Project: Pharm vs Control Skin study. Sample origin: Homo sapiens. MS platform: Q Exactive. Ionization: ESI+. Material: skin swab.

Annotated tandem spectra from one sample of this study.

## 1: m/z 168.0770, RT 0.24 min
69.034,0.01 95.060,1.00[C5H7N2+ (C2H3NO2 lost)] 103.031,0.02 107.061,0.03 118.037,0.01 122.071,0.01 124.087,0.12[C6H10N3+ (CO2 lost)] 132.044,0.02 133.034,0.01 150.055,0.01 168.077,0.63[precursor]
Which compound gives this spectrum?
Composition C7H10N3O2+; not identified further. Class: Carboxylic acids and derivatives. Estimated probability 1.00.

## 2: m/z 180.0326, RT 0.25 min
61.011,0.23[C2H5S+] 73.011,0.02[C3H5S+] 74.006,0.04[C2H4NS+] 86.990,0.02[C3H3OS+ (C2H7NO3 lost)] 88.022,0.10[C3H6NS+ (C2H4O4 lost)] 88.039,0.01[C3H6NO2+ (C2H4O2S lost)] 89.006,1.00[C3H5OS+ (C2H5NO3 lost)] 102.985,0.04[C3H3O2S+ (C2H7NO2 lost)] 105.000,0.03[C3H5O2S+ (C2H5NO2 lost)] 107.016,0.02[C3H7O2S+ (C2H3NO2 lost)] 116.016,0.14[C4H6NOS+ (CH2O2 + H2O lost)] 117.000,0.24[C4H5O2S+ (CH5NO2 lost)] 134.027,0.31[C4H8NO2S+ (CH2O2 lost)] 135.011,0.24[C4H7O3S+ (CH3NO lost)] 144.995,0.01[C5H5O3S+ (H2O + NH3 lost)] 162.022,0.04[C5H8NO3S+ (H2O lost)] 163.006,0.64[C5H7O4S+ (NH3 lost)] 180.033,0.11[precursor]
Annotation?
Level 2: S-carboxymethyl-l-cysteine | C5H9NO4S | [M+H]+ | C(SCC(N)C(=O)O)C(=O)O. Class: Organic acids and derivatives / Carboxylic acids and derivatives.

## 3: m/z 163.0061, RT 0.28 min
55.018,0.02 57.034,0.01 58.995,0.10[C2H3S+] 61.011,0.64[C2H5S+] 62.990,0.02 69.034,0.02 73.011,0.08[C3H5S+ (C2H2O4 lost)] 73.029,0.02 85.029,0.03 86.990,0.13[C3H3OS+ (C2H4O3 lost)] 89.006,1.00[C3H5OS+ (C2H2O3 lost)] 102.985,0.17[C3H3O2S+ (C2H4O2 lost)] 105.001,0.07[C3H5O2S+ (C2H2O2 lost)] 117.001,0.10[C4H5O2S+ (CH2O2 lost)] 135.011,0.02 135.032,0.01
What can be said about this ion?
Composition C5H7O4S+; not identified further. Estimated probability 0.99.
